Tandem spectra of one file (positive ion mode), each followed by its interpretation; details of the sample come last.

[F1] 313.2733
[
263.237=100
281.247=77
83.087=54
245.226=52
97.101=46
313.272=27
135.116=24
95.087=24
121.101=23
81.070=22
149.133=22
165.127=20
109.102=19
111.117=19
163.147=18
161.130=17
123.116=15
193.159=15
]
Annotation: The ion is C19H37O3+. RT 531 s.
Annotated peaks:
  81.070 C6H9+
  97.101 C7H13+
  109.102 C8H13+
  111.117 C8H15+
  121.101 C9H13+
  135.116 C10H15+
  149.133 C11H17+
  165.127 C11H17O+
  245.226 C18H29+
  263.237 C18H31O+
  281.247 C18H33O2+
  313.272 precursor

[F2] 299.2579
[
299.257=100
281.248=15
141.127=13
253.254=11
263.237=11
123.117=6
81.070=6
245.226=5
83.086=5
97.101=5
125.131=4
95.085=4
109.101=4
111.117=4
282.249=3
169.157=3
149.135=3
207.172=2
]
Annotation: The ion is C18H35O3+. RT 507 s.
Annotated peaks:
  81.070 C6H9+
  83.086 C6H11+
  95.085 C7H11+
  97.101 C7H13+
  109.101 C8H13+
  111.117 C8H15+
  123.117 C9H15+
  141.127 C9H17O+
  245.226 C18H29+
  263.237 C18H31O+
  281.248 C18H33O2+
  299.257 precursor

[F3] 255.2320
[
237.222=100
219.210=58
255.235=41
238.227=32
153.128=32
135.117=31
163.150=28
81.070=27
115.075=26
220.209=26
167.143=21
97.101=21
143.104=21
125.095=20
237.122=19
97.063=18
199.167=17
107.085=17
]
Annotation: The ion is C16H31O2+. RT 555 s.
Candidates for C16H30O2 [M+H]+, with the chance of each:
  6% 5-hexadecanolide, CCCCCCCCCCCC1CCCC(=O)O1
  94% not listed
Annotated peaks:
  81.070 C6H9+
  97.101 C7H13+
  107.085 C8H11+
  115.075 C6H11O2+
  125.095 C8H13O+
  135.117 C10H15+
  153.128 C10H17O+
  167.143 C11H19O+
  219.210 C16H27+
  237.222 C16H29O+

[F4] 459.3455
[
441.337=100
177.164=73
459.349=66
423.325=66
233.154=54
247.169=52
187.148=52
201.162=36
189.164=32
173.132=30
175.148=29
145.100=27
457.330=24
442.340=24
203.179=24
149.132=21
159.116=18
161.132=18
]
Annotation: Likely formula C29H46O4 ([M+H]+, ion C29H47O4+). RT 444 s.
Annotated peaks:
  145.100 C11H13+
  149.132 C11H17+
  159.116 C12H15+
  161.132 C12H17+
  173.132 C13H17+
  175.148 C13H19+
  177.164 C13H21+
  187.148 C14H19+
  189.164 C14H21+
  203.179 C15H23+
  233.154 C15H21O2+
  247.169 C16H23O2+
  423.325 C29H43O2+
  441.337 C29H45O3+
  459.349 precursor

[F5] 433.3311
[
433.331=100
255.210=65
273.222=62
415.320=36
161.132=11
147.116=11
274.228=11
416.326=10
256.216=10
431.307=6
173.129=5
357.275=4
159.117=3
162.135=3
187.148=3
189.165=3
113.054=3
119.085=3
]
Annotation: The ion is C27H45O4+. RT 474 s.
Annotated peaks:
  119.085 C9H11+
  147.116 C11H15+
  159.117 C12H15+
  161.132 C12H17+
  187.148 C14H19+
  189.165 C14H21+
  255.210 C19H27+
  273.222 C19H29O+
  274.228 C19H30O+•
  415.320 C27H43O3+
  433.331 precursor

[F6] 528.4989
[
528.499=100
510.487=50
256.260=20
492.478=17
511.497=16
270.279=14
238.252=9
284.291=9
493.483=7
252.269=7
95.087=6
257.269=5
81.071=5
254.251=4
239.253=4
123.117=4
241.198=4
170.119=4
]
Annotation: Likely formula C32H65NO4 ([M+H]+, ion C32H66NO4+). Class: Sphingolipids. RT 731 s.
Annotated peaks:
  81.071 C6H9+
  123.117 C9H15+
  238.252 C16H32N+
  252.269 C17H34N+
  270.279 C17H36NO+
  492.478 C32H62NO2+
  510.487 C32H64NO3+
  528.499 precursor

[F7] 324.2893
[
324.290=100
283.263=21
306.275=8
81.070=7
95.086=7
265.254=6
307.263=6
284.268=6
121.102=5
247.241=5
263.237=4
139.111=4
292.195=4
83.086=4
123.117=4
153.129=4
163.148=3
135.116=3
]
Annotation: The ion is C20H38NO2+. RT 491 s.
Annotated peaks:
  81.070 C6H9+
  83.086 C6H11+
  95.086 C7H11+
  121.102 C9H13+
  123.117 C9H15+
  135.116 C10H15+
  139.111 C9H15O+
  163.148 C12H19+
  247.241 C18H31+
  263.237 C18H31O+
  283.263 C18H35O2+
  307.263 C20H35O2+
  324.290 precursor

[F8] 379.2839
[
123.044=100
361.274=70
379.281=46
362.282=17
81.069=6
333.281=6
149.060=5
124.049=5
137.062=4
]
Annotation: Likely formula C23H38O4 ([M+H]+, ion C23H39O4+). RT 487 s.
Candidates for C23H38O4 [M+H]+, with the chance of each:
  10% 17-(3,5-dihydroxyphenyl)heptadecanoic acid, O=C(O)CCCCCCCCCCCCCCCCc1cc(O)cc(O)c1 (in silico)
  90% not listed
Annotated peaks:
  81.069 C6H9+
  123.044 C7H7O2+
  149.060 C9H9O2+
  361.274 C23H37O3+
  362.282 C23H38O3+•
  379.281 precursor

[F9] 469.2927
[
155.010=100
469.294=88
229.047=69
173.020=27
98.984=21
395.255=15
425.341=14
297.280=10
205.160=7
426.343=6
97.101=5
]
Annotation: [M+H]+ of LPG O-16:1, C22H45O8P. RT 472 s.
Annotated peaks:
  97.101 C7H13+
  98.984 H4O4P+
  155.010 C3H8O5P+
  173.020 C3H10O6P+
  229.047 C6H14O7P+
  297.280 C19H37O2+
  395.255 C19H40O6P+
  469.294 precursor

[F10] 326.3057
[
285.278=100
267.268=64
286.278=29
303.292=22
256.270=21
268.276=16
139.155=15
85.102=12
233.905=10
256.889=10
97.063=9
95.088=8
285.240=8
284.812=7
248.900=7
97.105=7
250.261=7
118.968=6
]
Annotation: The ion is C20H40NO2+. RT 662 s.
Annotated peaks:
  267.268 C18H35O+
  285.278 C18H37O2+

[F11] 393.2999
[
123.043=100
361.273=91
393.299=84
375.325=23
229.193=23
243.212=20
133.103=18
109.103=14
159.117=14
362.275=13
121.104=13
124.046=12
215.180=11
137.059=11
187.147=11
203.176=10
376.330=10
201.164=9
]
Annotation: The ion is C24H41O4+. RT 568 s.
Candidates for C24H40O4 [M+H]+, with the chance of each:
  15% Muqubilin, CC(=CCCC1(C)CCC(C(C)C(=O)O)OO1)CCC1=C(C)CCCC1(C)C
  85% not listed
Annotated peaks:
  123.043 C7H7O2+
  159.117 C12H15+
  201.164 C15H21+
  215.180 C16H23+
  361.273 C23H37O3+
  393.299 precursor

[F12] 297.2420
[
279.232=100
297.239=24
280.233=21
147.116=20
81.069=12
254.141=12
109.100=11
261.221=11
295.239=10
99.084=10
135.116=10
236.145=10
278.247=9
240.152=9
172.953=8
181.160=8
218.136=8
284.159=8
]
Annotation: The ion is C18H33O3+. RT 475 s.
Annotated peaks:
  81.069 C6H9+
  109.100 C8H13+
  135.116 C10H15+
  147.116 C11H15+
  261.221 C18H29O+
  279.232 C18H31O2+
  297.239 precursor

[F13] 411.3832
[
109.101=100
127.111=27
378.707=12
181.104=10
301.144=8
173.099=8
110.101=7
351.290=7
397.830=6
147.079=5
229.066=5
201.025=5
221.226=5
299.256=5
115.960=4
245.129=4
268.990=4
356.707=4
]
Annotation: The ion is C26H51O3+. RT 683 s.
Annotated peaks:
  109.101 C8H13+
  127.111 C8H15O+
  221.226 C16H29+

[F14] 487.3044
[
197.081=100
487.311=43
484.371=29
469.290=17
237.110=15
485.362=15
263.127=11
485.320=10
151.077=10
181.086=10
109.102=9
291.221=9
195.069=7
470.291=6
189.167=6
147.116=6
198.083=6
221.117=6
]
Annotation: The ion is C29H43O6+. RT 558 s.
Annotated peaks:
  109.102 C8H13+
  147.116 C11H15+
  181.086 C10H13O3+
  197.081 C10H13O4+
  221.117 C13H17O3+
  263.127 C15H19O4+

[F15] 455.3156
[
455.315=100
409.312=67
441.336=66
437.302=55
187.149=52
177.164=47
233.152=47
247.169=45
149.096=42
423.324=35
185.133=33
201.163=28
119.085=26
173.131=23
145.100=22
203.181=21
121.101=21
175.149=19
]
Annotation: The ion is C29H43O4+. RT 446 s.
Annotated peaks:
  119.085 C9H11+
  121.101 C9H13+
  145.100 C11H13+
  149.096 C10H13O+
  175.149 C13H19+
  177.164 C13H21+
  185.133 C14H17+
  187.149 C14H19+
  201.163 C15H21+
  247.169 C16H23O2+
  409.312 C28H41O2+
  455.315 precursor

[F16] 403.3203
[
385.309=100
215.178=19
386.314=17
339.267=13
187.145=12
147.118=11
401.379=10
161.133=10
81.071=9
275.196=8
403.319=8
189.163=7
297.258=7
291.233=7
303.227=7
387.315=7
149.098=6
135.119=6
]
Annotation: The ion is C26H43O3+. Class: Steroids and steroid derivatives. RT 500 s.
Annotated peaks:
  161.133 C12H17+
  189.163 C14H21+
  297.258 C22H33+
  339.267 C24H35O+
  385.309 C26H41O2+
  403.319 precursor

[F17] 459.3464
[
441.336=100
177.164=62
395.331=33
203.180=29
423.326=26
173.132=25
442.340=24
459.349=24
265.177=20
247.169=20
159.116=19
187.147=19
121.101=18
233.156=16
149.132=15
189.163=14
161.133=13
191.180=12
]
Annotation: The ion is C29H47O4+. Class: Prenol lipids. RT 405 s.
Annotated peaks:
  121.101 C9H13+
  149.132 C11H17+
  159.116 C12H15+
  161.133 C12H17+
  173.132 C13H17+
  177.164 C13H21+
  189.163 C14H21+
  191.180 C14H23+
  203.180 C15H23+
  247.169 C16H23O2+
  395.331 C28H43O+
  423.326 C29H43O2+
  441.336 C29H45O3+
  459.349 precursor

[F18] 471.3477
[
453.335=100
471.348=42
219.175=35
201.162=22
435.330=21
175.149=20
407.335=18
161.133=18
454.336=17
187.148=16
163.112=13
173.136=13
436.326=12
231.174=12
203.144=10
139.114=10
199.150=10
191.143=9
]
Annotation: The ion is C30H47O4+. RT 497 s.
Annotated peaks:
  161.133 C12H17+
  163.112 C11H15O+
  187.148 C14H19+
  191.143 C13H19O+
  203.144 C14H19O+
  219.175 C15H23O+
  231.174 C16H23O+
  453.335 C30H45O3+
  471.348 precursor

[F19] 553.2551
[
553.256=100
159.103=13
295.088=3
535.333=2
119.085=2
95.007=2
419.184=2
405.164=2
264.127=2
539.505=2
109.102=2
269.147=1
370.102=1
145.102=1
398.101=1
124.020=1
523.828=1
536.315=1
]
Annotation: Unknown. RT 585 s.

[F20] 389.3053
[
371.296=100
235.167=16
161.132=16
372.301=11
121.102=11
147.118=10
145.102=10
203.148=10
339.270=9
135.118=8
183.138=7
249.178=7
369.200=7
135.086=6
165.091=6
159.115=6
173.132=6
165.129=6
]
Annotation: The ion is C25H41O3+. RT 413 s.
Annotated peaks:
  121.102 C9H13+
  147.118 C11H15+
  161.132 C12H17+
  165.091 C10H13O2+
  173.132 C13H17+
  183.138 C11H19O2+
  371.296 C25H39O2+

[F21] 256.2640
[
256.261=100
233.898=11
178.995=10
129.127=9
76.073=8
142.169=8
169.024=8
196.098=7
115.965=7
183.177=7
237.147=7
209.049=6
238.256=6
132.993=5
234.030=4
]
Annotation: Unassigned. RT 624 s.

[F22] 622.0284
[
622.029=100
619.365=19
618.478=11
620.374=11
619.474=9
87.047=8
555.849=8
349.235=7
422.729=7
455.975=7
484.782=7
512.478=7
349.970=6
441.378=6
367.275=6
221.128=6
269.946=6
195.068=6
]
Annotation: Unknown. RT 693 s.

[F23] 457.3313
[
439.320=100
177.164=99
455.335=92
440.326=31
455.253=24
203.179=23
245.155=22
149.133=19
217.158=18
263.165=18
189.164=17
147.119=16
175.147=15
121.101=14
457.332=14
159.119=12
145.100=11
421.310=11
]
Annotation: The ion is C29H45O4+. RT 495 s.
Candidates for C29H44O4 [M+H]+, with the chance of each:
  10% CC(C)=CCCC1=C2C(CC3(C)C2CC(O)C2C4(C)CCC(O)C(C)C4CCC23C)OC1=O
  7% CC1C(O)CCC2(C)C1CCC1(C)C2C(=O)C=C2C3CC(C)(C(=O)O)CCC3(C)CCC21C
  83% not listed
Annotated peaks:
  121.101 C9H13+
  145.100 C11H13+
  149.133 C11H17+
  175.147 C13H19+
  177.164 C13H21+
  189.164 C14H21+
  203.179 C15H23+
  217.158 C15H21O+
  421.310 C29H41O2+
  439.320 C29H43O3+
  457.332 precursor

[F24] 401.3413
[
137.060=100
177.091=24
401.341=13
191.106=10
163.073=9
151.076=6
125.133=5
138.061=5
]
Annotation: The ion is C27H45O2+. Class: Prenol lipids. RT 601 s.
Candidates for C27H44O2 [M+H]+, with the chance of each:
  30% CC(=CCCC1(C)CCc2cc(O)cc(C)c2O1)CCCC(C)CCCC(C)C
  70% not listed
Annotated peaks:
  125.133 C9H17+
  137.060 C8H9O2+
  151.076 C9H11O2+
  177.091 C11H13O2+
  191.106 C12H15O2+
  401.341 precursor

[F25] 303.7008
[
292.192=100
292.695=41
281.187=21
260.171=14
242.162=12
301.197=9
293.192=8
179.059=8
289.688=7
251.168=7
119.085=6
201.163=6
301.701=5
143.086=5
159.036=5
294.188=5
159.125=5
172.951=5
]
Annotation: No confident match or formula. RT 487 s.

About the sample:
Source: Mus musculus
Acquired on: maXis
This injection: material: cecum; treatment: saline control
Project: CalTech murine model autism study
